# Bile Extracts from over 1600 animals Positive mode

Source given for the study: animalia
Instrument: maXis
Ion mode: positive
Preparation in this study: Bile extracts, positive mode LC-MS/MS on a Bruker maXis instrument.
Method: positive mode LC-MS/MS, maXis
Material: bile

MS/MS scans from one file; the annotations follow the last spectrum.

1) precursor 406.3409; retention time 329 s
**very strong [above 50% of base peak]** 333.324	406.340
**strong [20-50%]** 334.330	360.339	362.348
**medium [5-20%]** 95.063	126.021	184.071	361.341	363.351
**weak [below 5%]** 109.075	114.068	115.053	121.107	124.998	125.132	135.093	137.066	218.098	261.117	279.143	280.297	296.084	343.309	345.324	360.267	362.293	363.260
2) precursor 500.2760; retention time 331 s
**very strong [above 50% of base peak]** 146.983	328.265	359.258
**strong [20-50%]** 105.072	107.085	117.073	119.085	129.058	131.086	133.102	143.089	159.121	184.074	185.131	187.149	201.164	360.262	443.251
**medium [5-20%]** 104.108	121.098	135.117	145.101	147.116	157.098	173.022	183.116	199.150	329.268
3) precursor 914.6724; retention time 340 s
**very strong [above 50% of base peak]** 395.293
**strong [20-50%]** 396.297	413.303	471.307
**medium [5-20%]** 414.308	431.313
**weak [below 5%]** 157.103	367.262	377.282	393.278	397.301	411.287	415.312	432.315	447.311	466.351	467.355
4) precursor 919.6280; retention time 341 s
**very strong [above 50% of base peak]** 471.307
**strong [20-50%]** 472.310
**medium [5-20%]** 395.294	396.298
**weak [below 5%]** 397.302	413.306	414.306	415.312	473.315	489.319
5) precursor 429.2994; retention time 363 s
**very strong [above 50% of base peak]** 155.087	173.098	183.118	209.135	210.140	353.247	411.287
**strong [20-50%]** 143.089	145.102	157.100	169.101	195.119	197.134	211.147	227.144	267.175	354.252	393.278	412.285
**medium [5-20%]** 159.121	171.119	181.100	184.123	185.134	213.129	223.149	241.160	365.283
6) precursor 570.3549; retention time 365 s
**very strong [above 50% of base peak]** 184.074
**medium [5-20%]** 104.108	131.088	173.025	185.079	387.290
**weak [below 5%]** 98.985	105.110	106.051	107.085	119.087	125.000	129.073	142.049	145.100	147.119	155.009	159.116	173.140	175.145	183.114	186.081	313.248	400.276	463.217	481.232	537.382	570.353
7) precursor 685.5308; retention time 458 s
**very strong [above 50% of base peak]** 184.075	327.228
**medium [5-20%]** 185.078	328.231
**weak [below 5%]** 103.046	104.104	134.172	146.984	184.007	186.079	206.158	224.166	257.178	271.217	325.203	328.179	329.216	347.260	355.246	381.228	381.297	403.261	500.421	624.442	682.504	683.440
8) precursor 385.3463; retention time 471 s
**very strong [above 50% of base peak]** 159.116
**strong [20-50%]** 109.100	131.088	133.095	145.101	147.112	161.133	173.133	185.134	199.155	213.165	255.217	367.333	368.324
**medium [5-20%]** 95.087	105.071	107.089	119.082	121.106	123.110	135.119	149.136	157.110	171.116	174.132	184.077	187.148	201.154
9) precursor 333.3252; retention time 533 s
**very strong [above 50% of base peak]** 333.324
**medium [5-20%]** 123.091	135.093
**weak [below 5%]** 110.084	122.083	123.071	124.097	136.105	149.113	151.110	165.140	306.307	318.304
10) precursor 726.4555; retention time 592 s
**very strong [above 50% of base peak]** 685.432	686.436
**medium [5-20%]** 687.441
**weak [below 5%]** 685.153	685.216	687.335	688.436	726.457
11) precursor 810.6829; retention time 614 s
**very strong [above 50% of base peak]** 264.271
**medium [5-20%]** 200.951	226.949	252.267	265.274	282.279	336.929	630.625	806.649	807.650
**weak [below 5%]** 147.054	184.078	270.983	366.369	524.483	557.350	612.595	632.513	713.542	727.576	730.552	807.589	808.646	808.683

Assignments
1 (406.3409): Ion C24H44N3O2+, likely [M+H]+ of C24H43N3O2; structure open. Likely class: Carboxylic acids and derivatives.
Peak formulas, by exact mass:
  333.324 = C22H41N2+
  343.309 = C23H39N2+
  345.324 = C23H41N2+
  360.339 = C23H42N3+
  406.340 = C24H44N3O2+ precursor
2 (500.2760): Composition C25H43NO7P+; not identified further.
Peak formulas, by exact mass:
  104.108 = C5H14NO+
  107.085 = C8H11+
  119.085 = C9H11+
  131.086 = C10H11+
  133.102 = C10H13+
  135.117 = C10H15+
  145.101 = C11H13+
  146.983 = C4H4O4P+
  147.116 = C11H15+
  185.131 = C14H17+
  187.149 = C14H19+
  201.164 = C15H21+
  328.265 = C22H34NO+
  359.258 = C23H35O3+
  443.251 = C23H40O6P+
3 (914.6724): Composition C54H92NO10+; not identified further. Another ion of the same compound would help confirm this.
Peak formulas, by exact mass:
  395.293 = C27H39O2+
  413.303 = C27H41O3+
  431.313 = C27H43O4+
4 (919.6280): Composition C54H88NaO10+; not identified further. Likely class: Steroids and steroid derivatives.
5 (429.2994): Composition C27H41O4+; not identified further. Likely class: Steroids and steroid derivatives.
Peak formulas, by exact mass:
  145.102 = C11H13+
  155.087 = C12H11+
  157.100 = C12H13+
  169.101 = C13H13+
  173.098 = C12H13O+
  181.100 = C14H13+
  183.118 = C14H15+
  185.134 = C14H17+
  195.119 = C15H15+
  197.134 = C15H17+
  211.147 = C16H19+
  213.129 = C15H17O+
  223.149 = C17H19+
  227.144 = C16H19O+
  241.160 = C17H21O+
  267.175 = C19H23O+
  353.247 = C24H33O2+
  365.283 = C26H37O+
  393.278 = C27H37O2+
  411.287 = C27H39O3+
6 (570.3549): lysophosphatidylcholine; LPC 22:5; C30H52NO7P; [M+H]+.
Peak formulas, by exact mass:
  104.108 = C5H14NO+
  387.290 = C25H39O3+
  570.353 = C30H53NO7P+ precursor
7 (685.5308): The ion is best explained as C38H74N2O6P+.
8 (385.3463): Composition C27H45O+; not identified further. Likely class: Steroids and steroid derivatives.
Peak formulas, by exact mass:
  95.087 = C7H11+
  105.071 = C8H9+
  109.100 = C8H13+
  145.101 = C11H13+
  159.116 = C12H15+
  161.133 = C12H17+
  171.116 = C13H15+
  173.133 = C13H17+
  185.134 = C14H17+
  187.148 = C14H19+
  213.165 = C16H21+
  367.333 = C27H43+
Chance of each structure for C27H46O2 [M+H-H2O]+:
  7alpha-Hydroxycholesterol, CC(C)CCCC(C)C1CCC2C3C(O)C=C4CC(O)CCC4(C)C3CCC12C: 0.15
  other: 0.85
9 (333.3252): Composition C22H41N2+; not identified further.
Peak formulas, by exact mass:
  123.091 = C7H11N2+
  135.093 = C8H11N2+
  165.140 = C10H17N2+
  333.324 = C22H41N2+ precursor
Chance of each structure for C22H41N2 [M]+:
  N,N-dimethyl-1-pentadecylpyridin-1-ium-4-amine, CCCCCCCCCCCCCCC[n+]1ccc(N(C)C)cc1: 0.30
  other: 0.70
10 (726.4555): Unknown.
11 (810.6829): [M+H]+ of HexCer 18:1;O2/24:1, C48H91NO8 (rule-based lipid annotation). Double-bond positions are not determined.
Peak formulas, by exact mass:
  252.267 = C17H34N+
  282.279 = C18H36NO+
